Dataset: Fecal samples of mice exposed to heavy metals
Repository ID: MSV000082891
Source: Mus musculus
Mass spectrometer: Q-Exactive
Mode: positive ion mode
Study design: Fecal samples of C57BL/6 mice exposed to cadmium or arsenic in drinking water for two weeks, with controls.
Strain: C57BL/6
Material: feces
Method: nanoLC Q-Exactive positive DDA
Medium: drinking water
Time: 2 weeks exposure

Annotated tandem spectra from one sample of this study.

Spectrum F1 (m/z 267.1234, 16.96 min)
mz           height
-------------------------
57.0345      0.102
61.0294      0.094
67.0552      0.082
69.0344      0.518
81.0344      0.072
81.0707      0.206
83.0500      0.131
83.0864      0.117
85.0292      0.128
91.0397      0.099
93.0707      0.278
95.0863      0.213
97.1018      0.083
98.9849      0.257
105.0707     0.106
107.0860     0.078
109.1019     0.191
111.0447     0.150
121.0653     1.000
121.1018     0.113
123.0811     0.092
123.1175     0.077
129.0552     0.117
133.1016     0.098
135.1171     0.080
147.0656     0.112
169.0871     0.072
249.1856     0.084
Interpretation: Peaks explained: 121.0653 C8H9O+, 95.0863 C7H11+, 93.0707 C7H9+, 69.0344 C4H5O+. Ion formula C14H19O5+; adduct and structure open.
Structure candidates for C14H20O6 [M+H-H2O]+, most likely first: OCC1OC(OCCc2ccc(O)cc2)CC(O)C1O 0.16; none of these 0.84

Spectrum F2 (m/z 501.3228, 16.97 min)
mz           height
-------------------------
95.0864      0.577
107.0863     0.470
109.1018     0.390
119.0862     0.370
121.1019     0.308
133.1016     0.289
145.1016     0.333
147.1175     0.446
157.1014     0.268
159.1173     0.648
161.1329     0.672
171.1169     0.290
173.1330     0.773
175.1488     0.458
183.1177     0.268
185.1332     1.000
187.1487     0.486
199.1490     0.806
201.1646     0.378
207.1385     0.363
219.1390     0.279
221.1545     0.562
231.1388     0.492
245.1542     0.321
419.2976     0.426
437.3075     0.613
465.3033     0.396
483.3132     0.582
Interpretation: Main product ions: 199.1490 C15H19+, 185.1332 C14H17+. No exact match. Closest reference: ilexgeninA, CC1CCC2(C(=O)O)CCC3(C)C(=CCC4C5(C)CCC(O)C(C)(C(=O)O)C5CCC43C)C2C1(C)O ([M+H]+ 503.3367), shifted by -2.0157 (-H2). That gives C30H44O6 ([M+H]+). Most simply two fewer hydrogens (one more ring or double bond), position undetermined. The link is tentative.

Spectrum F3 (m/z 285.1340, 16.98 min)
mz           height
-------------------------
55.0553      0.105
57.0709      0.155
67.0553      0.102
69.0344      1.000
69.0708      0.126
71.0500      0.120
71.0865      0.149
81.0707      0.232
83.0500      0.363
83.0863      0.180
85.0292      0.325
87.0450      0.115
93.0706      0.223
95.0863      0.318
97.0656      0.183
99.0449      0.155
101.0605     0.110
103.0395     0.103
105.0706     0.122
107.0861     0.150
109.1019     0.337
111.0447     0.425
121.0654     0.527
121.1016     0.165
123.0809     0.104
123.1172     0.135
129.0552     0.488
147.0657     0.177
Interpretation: Ion formula C14H21O6+; adduct and structure open.

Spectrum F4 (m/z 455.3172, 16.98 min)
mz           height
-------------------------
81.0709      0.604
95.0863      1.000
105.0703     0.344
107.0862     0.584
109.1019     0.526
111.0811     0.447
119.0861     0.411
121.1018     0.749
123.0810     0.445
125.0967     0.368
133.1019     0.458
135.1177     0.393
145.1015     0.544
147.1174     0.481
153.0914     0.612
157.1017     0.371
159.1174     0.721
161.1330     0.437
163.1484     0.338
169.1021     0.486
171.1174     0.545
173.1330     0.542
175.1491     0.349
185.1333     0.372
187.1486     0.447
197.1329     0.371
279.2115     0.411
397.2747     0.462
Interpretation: Formula only (level 4): ion C29H43O4+; adduct uncertain.

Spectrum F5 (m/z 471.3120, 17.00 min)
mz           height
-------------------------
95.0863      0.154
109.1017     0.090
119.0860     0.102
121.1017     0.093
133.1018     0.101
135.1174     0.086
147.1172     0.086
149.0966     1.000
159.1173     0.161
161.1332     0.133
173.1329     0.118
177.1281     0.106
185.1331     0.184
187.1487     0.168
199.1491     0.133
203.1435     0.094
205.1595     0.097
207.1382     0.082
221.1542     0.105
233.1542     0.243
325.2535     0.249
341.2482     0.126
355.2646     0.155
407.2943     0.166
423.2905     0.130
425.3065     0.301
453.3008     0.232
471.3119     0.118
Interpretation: Fragment formulas: 425.3065 C28H41O3+, 325.2535 C23H33O+, 233.1542 C15H21O2+, 149.0966 C10H13O+. Ion formula C29H43O5+; adduct and structure open.
